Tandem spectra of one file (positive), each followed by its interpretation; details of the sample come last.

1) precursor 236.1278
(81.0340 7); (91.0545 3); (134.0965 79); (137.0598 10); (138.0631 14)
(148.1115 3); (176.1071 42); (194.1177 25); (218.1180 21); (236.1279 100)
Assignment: Fragment formulas: 194.1177 C11H16NO2+, 176.1071 C11H14NO+, 134.0965 C9H12N+. The ion is C13H18NO3+. Estimated probability 1.00. It comes off at 214 s.

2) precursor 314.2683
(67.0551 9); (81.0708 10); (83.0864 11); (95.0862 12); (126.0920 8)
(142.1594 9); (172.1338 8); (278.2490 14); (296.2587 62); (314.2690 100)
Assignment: The ion is C18H36NO3+. Estimated probability 0.99. It comes off at 238 s.

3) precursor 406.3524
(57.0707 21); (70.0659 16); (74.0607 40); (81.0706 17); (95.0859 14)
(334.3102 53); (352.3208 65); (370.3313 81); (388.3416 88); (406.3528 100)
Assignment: Main product ions: 388.3416 C22H46NO4+, 370.3313 C22H44NO3+, 352.3208 C22H42NO2+, 334.3102 C22H40NO+, 74.0607 C3H8NO+, 57.0707 C4H9+. Ion C22H48NO5+, likely [M+H]+ of C22H47NO5; structure open. Estimated probability 0.94. It comes off at 200 s.
Structure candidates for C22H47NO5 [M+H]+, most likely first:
2-amino-12,16-dimethylicosane-3,5,10,14,15-pentol, CCCCC(C)C(O)C(O)CC(C)CC(O)CCCCC(O)CC(O)C(C)N (0.49)
2-amino-12,16-dimethylicosane-3,4,10,14,15-pentol, CCCCC(C)C(O)C(O)CC(C)CC(O)CCCCCC(O)C(O)C(C)N (0.06)
1-amino-12,16-dimethylicosane-3,5,10,14,15-pentol, CCCCC(C)C(O)C(O)CC(C)CC(O)CCCCC(O)CC(O)CCN (0.03)
other (0.42)

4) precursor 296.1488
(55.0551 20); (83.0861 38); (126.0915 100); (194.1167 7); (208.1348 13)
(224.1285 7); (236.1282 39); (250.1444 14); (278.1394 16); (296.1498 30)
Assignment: Peaks explained: 278.1394 C15H20NO4+, 250.1444 C14H20NO3+, 236.1282 C13H18NO3+, 126.0915 C7H12NO+, 83.0861 C6H11+, 55.0551 C4H7+. The ion is C15H22NO5+. Estimated probability 0.97. It comes off at 181 s.

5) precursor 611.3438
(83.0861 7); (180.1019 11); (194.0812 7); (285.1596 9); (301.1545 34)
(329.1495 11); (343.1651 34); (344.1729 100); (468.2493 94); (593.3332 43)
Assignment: Fragments: 593.3332 C33H45N4O6+, 468.2493 C26H34N3O5+, 343.1651 C19H23N2O4+. Ion C33H47N4O7+, likely [M+H]+ of C33H46N4O7; structure open. Estimated probability 0.97. It comes off at 195 s.

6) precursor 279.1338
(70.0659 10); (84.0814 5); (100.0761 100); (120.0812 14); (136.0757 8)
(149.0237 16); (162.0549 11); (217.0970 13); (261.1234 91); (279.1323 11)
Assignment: The ion is C14H19N2O4+. May be an in-source fragment. Estimated probability 0.91. It comes off at 184 s.

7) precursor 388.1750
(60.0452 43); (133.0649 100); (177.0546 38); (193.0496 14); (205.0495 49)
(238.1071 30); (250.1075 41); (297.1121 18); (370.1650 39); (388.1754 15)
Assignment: Main product ions: 370.1650 C21H24NO5+, 250.1075 C13H16NO4+, 205.0495 C11H9O4+, 177.0546 C10H9O3+, 133.0649 C9H9O+, 60.0452 C2H6NO+. Ion formula probably C21H26NO6+. Estimated probability 0.79. It comes off at 192 s.

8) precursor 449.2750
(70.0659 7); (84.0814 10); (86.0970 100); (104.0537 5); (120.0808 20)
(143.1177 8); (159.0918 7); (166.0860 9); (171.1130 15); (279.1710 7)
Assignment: Fragment formulas: 171.1130 C8H15N2O2+, 166.0860 C9H12NO2+, 143.1177 C7H15N2O+, 120.0808 C8H10N+, 86.0970 C5H12N+, 84.0814 C5H10N+. Ion C23H37N4O5+, likely [M+H]+ of C23H36N4O5; structure open. Estimated probability 0.97. It comes off at 188 s.

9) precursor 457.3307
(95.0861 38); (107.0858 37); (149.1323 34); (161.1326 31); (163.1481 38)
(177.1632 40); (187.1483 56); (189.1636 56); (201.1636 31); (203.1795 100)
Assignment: The ion is C29H45O4+. Estimated probability 1.00. It comes off at 250 s.

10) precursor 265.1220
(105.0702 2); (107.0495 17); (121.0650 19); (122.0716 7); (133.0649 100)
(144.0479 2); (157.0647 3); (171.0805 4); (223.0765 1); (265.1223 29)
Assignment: The ion is C18H17O2+. Estimated probability 1.00. It comes off at 209 s.

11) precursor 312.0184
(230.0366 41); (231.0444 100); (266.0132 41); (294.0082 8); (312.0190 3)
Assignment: [M+H]+ of C14H11Cl2NO3: 5-Hydroxy Diclofenac, O=C(O)Cc1cc(O)ccc1Nc1c(Cl)cccc1Cl, or an isomer much like it. Estimated probability 0.91. It comes off at 248 s.
Structure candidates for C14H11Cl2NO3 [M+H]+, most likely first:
4`-Hydroxy Diclofenac, O=C(O)Cc1ccccc1Nc1c(Cl)cc(O)cc1Cl (0.30)
5-Hydroxy Diclofenac, O=C(O)Cc1cc(O)ccc1Nc1c(Cl)cccc1Cl (0.11)
3'-hydroxydiclofenac, O=C(O)Cc1ccccc1Nc1c(Cl)ccc(O)c1Cl (0.07)
other (0.52)

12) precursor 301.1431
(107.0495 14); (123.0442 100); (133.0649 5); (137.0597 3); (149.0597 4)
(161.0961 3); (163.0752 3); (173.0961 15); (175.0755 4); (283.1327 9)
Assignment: Assigned ions: 283.1327 C18H19O3+, 175.0755 C11H11O2+, 173.0961 C12H13O+, 133.0649 C9H9O+, 123.0442 C7H7O2+, 107.0495 C7H7O+. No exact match. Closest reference: Enterodiol, OCC(Cc1cccc(O)c1)C(CO)Cc1cccc(O)c1 ([M+H-H2O]+ 285.1485), shifted by +15.9949 (+O). 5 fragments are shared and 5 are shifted. That gives C18H21O4+. Likely change: an extra oxygen (hydroxylated or oxidized form). The scaffold is a hypothesis. It comes off at 181 s.

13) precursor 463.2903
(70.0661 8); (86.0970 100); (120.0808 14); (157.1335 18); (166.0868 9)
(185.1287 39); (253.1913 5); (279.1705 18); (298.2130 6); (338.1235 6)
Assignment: Main product ions: 279.1705 C15H23N2O3+, 185.1287 C9H17N2O2+, 166.0868 C9H12NO2+, 157.1335 C8H17N2O+, 120.0808 C8H10N+, 86.0970 C5H12N+. Ion C24H39N4O5+, likely [M+H]+ of C24H38N4O5; structure open. Estimated probability 0.96. It comes off at 189 s.

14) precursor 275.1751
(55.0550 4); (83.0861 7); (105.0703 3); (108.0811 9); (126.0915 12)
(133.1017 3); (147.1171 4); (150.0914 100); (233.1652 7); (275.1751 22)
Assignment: Ion formula probably C16H23N2O2+. Estimated probability 0.73. It comes off at 195 s.

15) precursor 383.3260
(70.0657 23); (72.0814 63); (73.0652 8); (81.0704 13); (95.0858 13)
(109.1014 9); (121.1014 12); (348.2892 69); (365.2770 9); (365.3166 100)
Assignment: Ion C22H43N2O3+, likely [M+H]+ of C22H42N2O3; structure open. Estimated probability 0.96. It comes off at 239 s.

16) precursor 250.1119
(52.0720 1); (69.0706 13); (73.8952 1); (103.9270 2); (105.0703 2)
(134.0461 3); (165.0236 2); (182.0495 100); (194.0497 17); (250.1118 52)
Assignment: The ion is C11H16N5S+. Estimated probability 1.00. It comes off at 224 s.

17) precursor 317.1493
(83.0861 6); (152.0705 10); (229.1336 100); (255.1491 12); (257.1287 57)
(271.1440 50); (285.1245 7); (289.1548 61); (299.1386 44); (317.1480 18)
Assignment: Ion C17H21N2O4+, likely [M+H]+ of C17H20N2O4; structure open. Class: Tetrapyrroles and derivatives. Estimated probability 0.84. It comes off at 223 s.
Structure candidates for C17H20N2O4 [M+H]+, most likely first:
CCC1=C(C)C(=O)NC1=Cc1[nH]c(C=O)c(CCC(=O)O)c1C (in silico) (0.11)
CCC1=C(C)C(=Cc2[nH]c(C=O)c(CCC(=O)O)c2C)NC1=O (in silico) (0.05)
other (0.84)

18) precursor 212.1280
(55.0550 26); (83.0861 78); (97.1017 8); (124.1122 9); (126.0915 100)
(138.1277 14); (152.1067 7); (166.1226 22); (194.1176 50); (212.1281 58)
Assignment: The ion is C11H18NO3+. Estimated probability 1.00. It comes off at 184 s.

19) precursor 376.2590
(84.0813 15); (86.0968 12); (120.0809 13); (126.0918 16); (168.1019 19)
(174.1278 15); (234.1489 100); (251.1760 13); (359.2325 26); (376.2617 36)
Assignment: Fragment formulas: 359.2325 C21H31N2O3+, 234.1489 C14H20NO2+, 168.1019 C9H14NO2+, 126.0918 C7H12NO+. Ion C21H34N3O3+, likely [M+H]+ of C21H33N3O3; structure open. Estimated probability 0.90. It comes off at 185 s.

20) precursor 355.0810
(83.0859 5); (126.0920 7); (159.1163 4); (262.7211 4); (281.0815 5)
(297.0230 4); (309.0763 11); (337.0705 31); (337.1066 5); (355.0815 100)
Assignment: The ion is C19H15O7+. Estimated probability 0.99. It comes off at 208 s.
Structure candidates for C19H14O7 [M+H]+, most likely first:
CC1(O)CC(=O)c2c(cc3c(c2O)C(=O)c2c(O)cc(O)cc2C3=O)C1 (0.11)
COc1cc(OC)c2c(c1)C(=O)c1cc3c(c(O)c1C2=O)C(=O)OC3C (0.04)
other (0.85)

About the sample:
Species: Homo sapiens
Mass spectrometer: Q Exactive
Time: visit T2
Treatment: anti-inflammatory diet
Material: feces
Clinical group: rheumatoid arthritis
Extract: methanol-water (1:1)
Method: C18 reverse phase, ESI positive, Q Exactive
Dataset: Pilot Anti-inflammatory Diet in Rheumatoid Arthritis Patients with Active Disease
